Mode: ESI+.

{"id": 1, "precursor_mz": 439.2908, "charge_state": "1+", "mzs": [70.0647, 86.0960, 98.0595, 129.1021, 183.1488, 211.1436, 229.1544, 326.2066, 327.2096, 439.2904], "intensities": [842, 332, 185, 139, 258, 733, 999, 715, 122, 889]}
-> C22H39N4O5+; most likely C22H38N4O5 as [M+H]+. No structure assigned. Confidence 0.97. RT 194 s.
Assigned peaks: 439.2904 C22H39N4O5+ (precursor); 326.2066 C16H28N3O4+; 229.1544 C11H21N2O3+; 211.1436 C11H19N2O2+; 183.1488 C10H19N2O+; 129.1021 C6H13N2O+; 98.0595 C5H8NO+; 86.0960 C5H12N+; 70.0647 C4H8N+
Ranked candidates for C22H38N4O5 [M+H]+: CC(C)CC(N)C(=O)N1CCCC1C(=O)N1CCCC1C(=O)NC(CC(C)C)C(=O)O 0.04; CCC(C)C(NC(=O)C1CCCN1C(=O)C1CCCN1C(=O)C(N)CC(C)C)C(=O)O (in silico) 0.04; CCC(C)C(N)C(=O)N1CCCC1C(=O)N1CCCC1C(=O)NC(C(=O)O)C(C)CC (in silico) 0.03; CCC(C)C(N)C(=O)N1CCCC1C(=O)N1CCCC1C(=O)NC(CC(C)C)C(=O)O (in silico) 0.03; other 0.86

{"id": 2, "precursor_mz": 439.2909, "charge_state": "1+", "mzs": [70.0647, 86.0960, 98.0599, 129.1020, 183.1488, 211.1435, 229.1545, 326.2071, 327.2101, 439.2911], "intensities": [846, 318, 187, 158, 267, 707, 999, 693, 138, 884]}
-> C22H39N4O5+; most likely C22H38N4O5 as [M+H]+. No structure assigned. Class: Polypeptides. Confidence 0.97. RT 195 s.
Assigned peaks: 439.2911 C22H39N4O5+ (precursor); 326.2071 C16H28N3O4+; 229.1545 C11H21N2O3+; 211.1435 C11H19N2O2+; 183.1488 C10H19N2O+; 129.1020 C6H13N2O+; 98.0599 C5H8NO+; 86.0960 C5H12N+; 70.0647 C4H8N+
Ranked candidates for C22H38N4O5 [M+H]+: CC(C)CC(N)C(=O)N1CCCC1C(=O)N1CCCC1C(=O)NC(CC(C)C)C(=O)O 0.04; CCC(C)C(NC(=O)C1CCCN1C(=O)C1CCCN1C(=O)C(N)CC(C)C)C(=O)O (in silico) 0.04; CCC(C)C(N)C(=O)N1CCCC1C(=O)N1CCCC1C(=O)NC(C(=O)O)C(C)CC (in silico) 0.03; CCC(C)C(N)C(=O)N1CCCC1C(=O)N1CCCC1C(=O)NC(CC(C)C)C(=O)O (in silico) 0.03; other 0.86

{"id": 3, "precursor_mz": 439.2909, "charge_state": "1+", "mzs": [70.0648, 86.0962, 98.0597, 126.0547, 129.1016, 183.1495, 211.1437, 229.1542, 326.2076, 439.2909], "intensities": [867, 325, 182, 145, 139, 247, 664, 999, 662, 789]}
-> C22H39N4O5+; most likely C22H38N4O5 as [M+H]+. No structure assigned. Class: Polypeptides. Confidence 0.97. RT 197 s.
Assigned peaks: 439.2909 C22H39N4O5+ (precursor); 326.2076 C16H28N3O4+; 229.1542 C11H21N2O3+; 211.1437 C11H19N2O2+; 183.1495 C10H19N2O+; 129.1016 C6H13N2O+; 126.0547 C6H8NO2+; 98.0597 C5H8NO+; 86.0962 C5H12N+; 70.0648 C4H8N+
Ranked candidates for C22H38N4O5 [M+H]+: CC(C)CC(N)C(=O)N1CCCC1C(=O)N1CCCC1C(=O)NC(CC(C)C)C(=O)O 0.04; CCC(C)C(NC(=O)C1CCCN1C(=O)C1CCCN1C(=O)C(N)CC(C)C)C(=O)O (in silico) 0.04; CCC(C)C(N)C(=O)N1CCCC1C(=O)N1CCCC1C(=O)NC(C(=O)O)C(C)CC (in silico) 0.03; CCC(C)C(N)C(=O)N1CCCC1C(=O)N1CCCC1C(=O)NC(CC(C)C)C(=O)O (in silico) 0.03; other 0.86

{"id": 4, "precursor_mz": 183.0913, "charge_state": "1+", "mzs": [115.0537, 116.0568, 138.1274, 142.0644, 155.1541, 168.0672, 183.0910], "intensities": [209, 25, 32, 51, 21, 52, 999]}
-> C12H10N2, seen as [M+H]+; assigned to Harman, Cc1nccc2c1[nH]c1ccccc12. Confidence 0.91. RT 200 s.
Assigned peaks: 183.0910 C12H11N2+ (precursor); 168.0672 C11H8N2+•; 142.0644 C10H8N+ (loss of C2H3N); 115.0537 C9H7+ (loss of C3H4N2)
Ranked candidates for C12H10N2 [M+H]+: Harman, Cc1nccc2c1[nH]c1ccccc12 0.91; other 0.09

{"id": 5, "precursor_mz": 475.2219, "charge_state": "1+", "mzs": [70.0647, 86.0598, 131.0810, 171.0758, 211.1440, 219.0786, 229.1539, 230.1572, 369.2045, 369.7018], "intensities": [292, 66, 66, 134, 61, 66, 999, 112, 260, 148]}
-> C20H35N4O7S+; most likely C20H34N4O7S as [M+H]+. No structure assigned. Confidence 0.91. RT 201 s.
Assigned peaks: 229.1539 C11H21N2O3+; 219.0786 C8H15N2O3S+; 211.1440 C11H19N2O2+; 171.0758 C7H11N2O3+; 131.0810 C5H11N2O2+; 86.0598 C4H8NO+; 70.0647 C4H8N+

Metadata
Organism or sample type: Burkholderia
MS platform: impact
Run details: medium: LB; extract: solid-phase extraction; time: 24 h
Dataset: Burkholderia trimethoprim LB
